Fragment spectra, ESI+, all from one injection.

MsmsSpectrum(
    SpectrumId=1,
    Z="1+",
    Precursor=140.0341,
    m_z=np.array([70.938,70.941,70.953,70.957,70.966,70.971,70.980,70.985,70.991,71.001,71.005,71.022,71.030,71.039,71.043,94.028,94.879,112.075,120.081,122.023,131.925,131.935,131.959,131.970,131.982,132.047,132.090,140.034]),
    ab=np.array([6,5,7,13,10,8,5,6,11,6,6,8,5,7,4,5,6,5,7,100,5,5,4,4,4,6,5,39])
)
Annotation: Ion C6H6NO3+, likely [M+H]+ of C6H5NO3; structure open. It comes off at 117 s.
Structure candidates for C6H5NO3 [M+H]+, most likely first: 2-oxo-1H-pyridine-3-carboxylic acid, O=C(O)c1ccc[nH]c1=O (0.08); 2-nitrophenol, O=[N+]([O-])c1ccccc1O (0.03); none of these (0.89)
Annotated peaks: m/z 140.034 precursor; m/z 122.023 C6H4NO2+; m/z 94.028 C5H4NO+

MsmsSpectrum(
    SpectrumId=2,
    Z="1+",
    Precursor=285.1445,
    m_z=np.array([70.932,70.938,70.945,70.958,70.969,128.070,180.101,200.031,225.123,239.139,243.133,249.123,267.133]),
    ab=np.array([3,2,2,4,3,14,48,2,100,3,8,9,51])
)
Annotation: Ion C13H21N2O5+, likely [M+H]+ of C13H20N2O5; structure open. Class: Carboxylic acids and derivatives. It comes off at 124 s.
Annotated peaks: m/z 267.133 C13H19N2O4+; m/z 249.123 C13H17N2O3+; m/z 243.133 C11H19N2O4+; m/z 225.123 C11H17N2O3+; m/z 180.101 C10H14NO2+; m/z 128.070 C6H10NO2+

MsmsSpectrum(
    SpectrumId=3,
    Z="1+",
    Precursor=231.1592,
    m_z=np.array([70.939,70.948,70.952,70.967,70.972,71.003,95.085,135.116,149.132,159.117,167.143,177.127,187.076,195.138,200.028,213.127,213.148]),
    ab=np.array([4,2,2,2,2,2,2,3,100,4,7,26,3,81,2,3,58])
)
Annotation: Ion C12H23O4+, likely [M+H]+ of C12H22O4; structure open. It comes off at 387 s.
Annotated peaks: m/z 213.148 C12H21O3+; m/z 195.138 C12H19O2+; m/z 177.127 C12H17O+; m/z 167.143 C11H19O+; m/z 159.117 C12H15+; m/z 149.132 C11H17+

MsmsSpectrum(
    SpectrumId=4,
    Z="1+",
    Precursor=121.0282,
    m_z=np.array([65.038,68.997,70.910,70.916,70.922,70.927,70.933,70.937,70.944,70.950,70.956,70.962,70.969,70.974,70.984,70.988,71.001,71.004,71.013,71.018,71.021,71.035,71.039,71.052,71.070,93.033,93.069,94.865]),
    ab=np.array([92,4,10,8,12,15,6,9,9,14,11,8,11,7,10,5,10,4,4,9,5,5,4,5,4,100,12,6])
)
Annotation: Ion formula C7H5O2+; adduct and structure open. It comes off at 311 s.
Annotated peaks: m/z 93.033 C6H5O+; m/z 68.997 C3HO2+; m/z 65.038 C5H5+

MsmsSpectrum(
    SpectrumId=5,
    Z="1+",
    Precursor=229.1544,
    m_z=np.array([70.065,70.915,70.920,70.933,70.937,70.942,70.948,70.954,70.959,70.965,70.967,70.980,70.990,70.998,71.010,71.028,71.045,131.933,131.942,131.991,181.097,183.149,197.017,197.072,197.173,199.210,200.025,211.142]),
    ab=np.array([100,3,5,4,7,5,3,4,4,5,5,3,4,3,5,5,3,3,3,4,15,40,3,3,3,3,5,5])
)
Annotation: Ion C11H21N2O3+, likely [M+H]+ of C11H20N2O3; structure open. It comes off at 280 s.
Structure candidates for C11H20N2O3 [M+H]+, most likely first: Pro-ile, CCC(C)C(NC(=O)C1CCCN1)C(=O)O (0.10); none of these (0.90)
Annotated peaks: m/z 183.149 C10H19N2O+; m/z 181.097 C9H13N2O2+; m/z 70.065 C4H8N+

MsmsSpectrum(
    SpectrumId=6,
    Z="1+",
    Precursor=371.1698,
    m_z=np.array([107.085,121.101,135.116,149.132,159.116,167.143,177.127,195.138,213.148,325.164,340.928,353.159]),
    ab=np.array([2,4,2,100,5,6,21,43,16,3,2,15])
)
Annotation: Ion formula C18H27O8+; adduct and structure open. It comes off at 385 s.
Annotated peaks: m/z 353.159 C18H25O7+; m/z 213.148 C12H21O3+; m/z 195.138 C12H19O2+; m/z 177.127 C12H17O+; m/z 167.143 C11H19O+; m/z 159.116 C12H15+; m/z 149.132 C11H17+

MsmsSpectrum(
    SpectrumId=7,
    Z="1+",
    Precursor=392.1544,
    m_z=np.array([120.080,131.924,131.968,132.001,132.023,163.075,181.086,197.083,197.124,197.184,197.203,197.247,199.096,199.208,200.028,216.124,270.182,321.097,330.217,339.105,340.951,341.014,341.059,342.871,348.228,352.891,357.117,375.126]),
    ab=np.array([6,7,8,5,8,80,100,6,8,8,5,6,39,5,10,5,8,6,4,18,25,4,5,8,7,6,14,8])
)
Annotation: Ion C16H26NO10+, likely [M+NH4]+ of C16H22O10; structure open. It comes off at 347 s.
Annotated peaks: m/z 357.117 C16H21O9+; m/z 321.097 C16H17O7+; m/z 199.096 C10H15O4+; m/z 181.086 C10H13O3+; m/z 163.075 C10H11O2+

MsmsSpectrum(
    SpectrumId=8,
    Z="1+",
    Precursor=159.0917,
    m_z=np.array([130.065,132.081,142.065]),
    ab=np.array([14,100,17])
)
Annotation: Ion C10H11N2+, likely [M+H]+ of C10H10N2; structure open. It comes off at 224 s.
Structure candidates for C10H10N2 [M+H]+, most likely first: 1,2,3,4-tetrahydropyrrolo[2,3-b]indole, c1ccc2c3c([nH]c2c1)NCC3 (0.15); none of these (0.85)
Annotated peaks: m/z 142.065 C10H8N+; m/z 132.081 C9H10N+; m/z 130.065 C9H8N+

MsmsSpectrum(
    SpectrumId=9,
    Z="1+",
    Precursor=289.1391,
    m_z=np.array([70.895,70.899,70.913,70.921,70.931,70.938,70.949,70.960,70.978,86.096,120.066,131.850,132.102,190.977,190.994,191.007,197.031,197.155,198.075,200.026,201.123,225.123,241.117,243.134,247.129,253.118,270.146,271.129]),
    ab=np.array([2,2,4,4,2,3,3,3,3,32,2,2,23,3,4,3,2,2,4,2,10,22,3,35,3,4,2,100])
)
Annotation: Ion C12H21N2O6+, likely [M+H]+ of C12H20N2O6; structure open. It comes off at 296 s.
Annotated peaks: m/z 271.129 C12H19N2O5+; m/z 243.134 C11H19N2O4+; m/z 225.123 C11H17N2O3+; m/z 201.123 C9H17N2O3+; m/z 132.102 C6H14NO2+; m/z 86.096 C5H12N+

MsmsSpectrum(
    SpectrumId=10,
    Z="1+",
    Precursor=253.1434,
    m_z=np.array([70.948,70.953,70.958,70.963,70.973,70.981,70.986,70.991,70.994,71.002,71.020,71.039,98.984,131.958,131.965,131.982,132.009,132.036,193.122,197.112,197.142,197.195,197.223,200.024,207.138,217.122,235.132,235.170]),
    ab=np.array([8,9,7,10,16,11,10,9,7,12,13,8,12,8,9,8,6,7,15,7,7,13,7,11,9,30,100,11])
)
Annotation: Ion formula C14H21O4+; adduct and structure open. It comes off at 372 s.
Annotated peaks: m/z 235.132 C14H19O3+; m/z 217.122 C14H17O2+; m/z 207.138 C13H19O2+; m/z 193.122 C12H17O2+

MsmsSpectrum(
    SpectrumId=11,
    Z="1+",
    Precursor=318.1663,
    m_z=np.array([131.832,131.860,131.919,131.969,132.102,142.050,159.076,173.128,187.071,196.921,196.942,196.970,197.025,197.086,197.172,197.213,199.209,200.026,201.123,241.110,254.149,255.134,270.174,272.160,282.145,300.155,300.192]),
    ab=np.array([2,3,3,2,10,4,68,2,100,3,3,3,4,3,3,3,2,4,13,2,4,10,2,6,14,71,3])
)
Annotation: Ion C13H24N3O6+, likely [M+H]+ of C13H23N3O6; structure open. It comes off at 239 s.
Annotated peaks: m/z 300.155 C13H22N3O5+; m/z 282.145 C13H20N3O4+; m/z 272.160 C12H22N3O4+; m/z 255.134 C12H19N2O4+; m/z 254.149 C12H20N3O3+; m/z 201.123 C9H17N2O3+; m/z 187.071 C7H11N2O4+; m/z 159.076 C6H11N2O3+; m/z 132.102 C6H14NO2+

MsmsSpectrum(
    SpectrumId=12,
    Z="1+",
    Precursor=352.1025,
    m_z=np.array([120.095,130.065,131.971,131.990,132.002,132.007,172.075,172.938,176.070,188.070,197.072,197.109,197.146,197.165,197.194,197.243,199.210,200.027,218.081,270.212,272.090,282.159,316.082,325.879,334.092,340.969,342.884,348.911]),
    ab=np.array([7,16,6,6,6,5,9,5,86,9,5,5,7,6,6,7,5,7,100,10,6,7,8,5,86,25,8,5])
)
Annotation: Ion C16H18NO8+, likely [M+H]+ of C16H17NO8; structure open. It comes off at 336 s.
Structure candidates for C16H17NO8 [M+H]+, most likely first: O=C(O)Cc1cn(C2OC(C(=O)O)C(O)C(O)C2O)c2ccccc12 (in silico) (0.17); none of these (0.83)
Annotated peaks: m/z 334.092 C16H16NO7+; m/z 218.081 C12H12NO3+; m/z 188.070 C11H10NO2+; m/z 176.070 C10H10NO2+; m/z 172.075 C11H10NO+; m/z 130.065 C9H8N+

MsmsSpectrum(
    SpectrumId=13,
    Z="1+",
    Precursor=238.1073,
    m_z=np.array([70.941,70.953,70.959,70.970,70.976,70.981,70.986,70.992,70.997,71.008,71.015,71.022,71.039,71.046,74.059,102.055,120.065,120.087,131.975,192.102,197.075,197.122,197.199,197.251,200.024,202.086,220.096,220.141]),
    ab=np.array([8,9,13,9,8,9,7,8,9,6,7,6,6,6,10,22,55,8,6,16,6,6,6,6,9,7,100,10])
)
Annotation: Ion formula C12H16NO4+; adduct and structure open. It comes off at 329 s.
Annotated peaks: m/z 220.096 C12H14NO3+; m/z 202.086 C12H12NO2+; m/z 192.102 C11H14NO2+; m/z 120.065 C4H10NO3+; m/z 102.055 C4H8NO2+; m/z 74.059 C3H8NO+

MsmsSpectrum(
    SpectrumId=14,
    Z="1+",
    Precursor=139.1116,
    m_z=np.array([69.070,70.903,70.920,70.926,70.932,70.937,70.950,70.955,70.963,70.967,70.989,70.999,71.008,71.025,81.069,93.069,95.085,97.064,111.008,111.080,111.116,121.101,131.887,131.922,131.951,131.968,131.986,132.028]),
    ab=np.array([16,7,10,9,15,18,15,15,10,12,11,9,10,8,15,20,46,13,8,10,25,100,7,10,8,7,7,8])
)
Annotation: Ion formula C9H15O+; adduct and structure open. It comes off at 423 s.
Annotated peaks: m/z 121.101 C9H13+; m/z 111.116 C8H15+; m/z 111.080 C7H11O+; m/z 97.064 C6H9O+; m/z 95.085 C7H11+; m/z 93.069 C7H9+; m/z 81.069 C6H9+; m/z 69.070 C5H9+

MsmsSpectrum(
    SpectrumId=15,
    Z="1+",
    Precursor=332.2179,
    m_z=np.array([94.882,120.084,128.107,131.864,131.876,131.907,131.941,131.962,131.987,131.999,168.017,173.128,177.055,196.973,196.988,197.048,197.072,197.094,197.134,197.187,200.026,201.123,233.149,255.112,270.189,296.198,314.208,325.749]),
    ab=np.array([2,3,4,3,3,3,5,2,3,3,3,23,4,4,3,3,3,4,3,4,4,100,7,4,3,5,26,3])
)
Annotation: Ion formula C15H30N3O5+; adduct and structure open. It comes off at 292 s.
Structure candidates for C15H29N3O5 [M+H]+, most likely first: Ser-Ile-Ile, CCC(C)C(NC(=O)C(NC(=O)C(N)CO)C(C)CC)C(=O)O (0.13); Thr-Val-Leu, CC(C)CC(NC(=O)C(NC(=O)C(N)C(C)O)C(C)C)C(=O)O (0.13); Ser-Leu-Leu, CC(C)CC(NC(=O)C(CC(C)C)NC(=O)C(N)CO)C(=O)O (0.10); Ser-Leu-Ile, CCC(C)C(NC(=O)C(CC(C)C)NC(=O)C(N)CO)C(=O)O (0.06); Ser-Ile-Leu, CCC(C)C(NC(=O)C(N)CO)C(=O)NC(CC(C)C)C(=O)O (0.06); none of these (0.52)
Annotated peaks: m/z 314.208 C15H28N3O4+; m/z 233.149 C10H21N2O4+; m/z 201.123 C9H17N2O3+; m/z 173.128 C8H17N2O2+; m/z 128.107 C7H14NO+

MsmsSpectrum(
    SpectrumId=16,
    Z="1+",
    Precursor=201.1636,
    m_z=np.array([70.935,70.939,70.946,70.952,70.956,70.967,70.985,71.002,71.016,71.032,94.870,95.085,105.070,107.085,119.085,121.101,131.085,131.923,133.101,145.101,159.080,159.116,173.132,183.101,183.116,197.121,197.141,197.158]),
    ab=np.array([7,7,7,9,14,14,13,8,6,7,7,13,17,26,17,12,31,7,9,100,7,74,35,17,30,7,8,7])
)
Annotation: Ion formula C15H21+; adduct and structure open. It comes off at 419 s.
Annotated peaks: m/z 173.132 C13H17+; m/z 159.116 C12H15+; m/z 145.101 C11H13+; m/z 133.101 C10H13+; m/z 131.085 C10H11+; m/z 121.101 C9H13+; m/z 119.085 C9H11+; m/z 107.085 C8H11+; m/z 105.070 C8H9+; m/z 95.085 C7H11+

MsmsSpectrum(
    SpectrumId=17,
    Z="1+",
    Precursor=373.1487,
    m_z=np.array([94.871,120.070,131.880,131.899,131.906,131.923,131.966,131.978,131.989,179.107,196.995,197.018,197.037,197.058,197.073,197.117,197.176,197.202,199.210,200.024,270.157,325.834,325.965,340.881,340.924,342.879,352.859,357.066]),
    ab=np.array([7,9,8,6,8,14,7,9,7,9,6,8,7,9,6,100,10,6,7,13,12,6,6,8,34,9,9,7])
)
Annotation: Ion formula C17H25O9+; adduct and structure open. It comes off at 314 s.
Annotated peaks: m/z 197.117 C11H17O3+; m/z 179.107 C11H15O2+

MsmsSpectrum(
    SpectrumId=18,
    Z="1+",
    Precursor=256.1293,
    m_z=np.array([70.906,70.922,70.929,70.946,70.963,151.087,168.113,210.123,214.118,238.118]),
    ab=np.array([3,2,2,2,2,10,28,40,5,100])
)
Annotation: Ion C11H18N3O4+, likely [M+H]+ of C11H17N3O4; structure open. Class: Carboxylic acids and derivatives. It comes off at 214 s.
Structure candidates for C11H17N3O4 [M+H]+, most likely first: CC(=O)NC(CCCCNC(=O)CC#N)C(=O)O (in silico) (0.14); none of these (0.86)
Annotated peaks: m/z 238.118 C11H16N3O3+; m/z 214.118 C9H16N3O3+; m/z 210.123 C10H16N3O2+; m/z 168.113 C8H14N3O+; m/z 151.087 C8H11N2O+

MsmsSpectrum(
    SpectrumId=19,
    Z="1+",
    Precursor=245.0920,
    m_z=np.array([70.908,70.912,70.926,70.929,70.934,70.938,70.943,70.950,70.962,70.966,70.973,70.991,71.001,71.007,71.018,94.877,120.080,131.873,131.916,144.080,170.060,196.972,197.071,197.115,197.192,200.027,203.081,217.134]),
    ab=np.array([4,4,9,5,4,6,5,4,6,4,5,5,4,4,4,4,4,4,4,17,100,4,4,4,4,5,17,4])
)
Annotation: Ion C13H13N2O3+, likely [M+H]+ of C13H12N2O3; structure open. It comes off at 382 s.
Structure candidates for C13H12N2O3 [M+H]+, most likely first: Indolyl-3-acryloylglycine, O=C(O)CNC(=O)C=Cc1c[nH]c2ccccc12 (0.17); 2-[3-(1H-indol-2-yl)prop-2-enoylamino]acetic acid, O=C(O)CNC(=O)C=Cc1cc2ccccc2[nH]1 (0.12); none of these (0.71)
Annotated peaks: m/z 203.081 C11H11N2O2+; m/z 197.071 C12H9N2O+; m/z 170.060 C11H8NO+; m/z 144.080 C10H10N+; m/z 120.080 C8H10N+

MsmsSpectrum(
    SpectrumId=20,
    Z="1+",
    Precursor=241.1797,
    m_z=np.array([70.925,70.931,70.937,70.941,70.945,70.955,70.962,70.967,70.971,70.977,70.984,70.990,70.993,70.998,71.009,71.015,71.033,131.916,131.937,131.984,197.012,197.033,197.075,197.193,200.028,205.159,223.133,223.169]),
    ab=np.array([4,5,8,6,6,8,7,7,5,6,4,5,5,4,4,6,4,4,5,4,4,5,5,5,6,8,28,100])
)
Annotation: Ion formula C14H25O3+; adduct and structure open. It comes off at 432 s.
Annotated peaks: m/z 223.169 C14H23O2+; m/z 205.159 C14H21O+

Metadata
Source: Homo sapiens
MS platform: LTQ Orbitrap
Study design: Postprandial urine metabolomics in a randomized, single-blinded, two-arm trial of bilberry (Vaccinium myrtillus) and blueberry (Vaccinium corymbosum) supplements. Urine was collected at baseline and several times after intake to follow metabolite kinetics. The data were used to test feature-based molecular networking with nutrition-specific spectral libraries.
Time: 48 h
Material: urine
Treatment: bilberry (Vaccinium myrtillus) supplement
Method: positive ionization, DDA, LTQ Orbitrap
Dataset: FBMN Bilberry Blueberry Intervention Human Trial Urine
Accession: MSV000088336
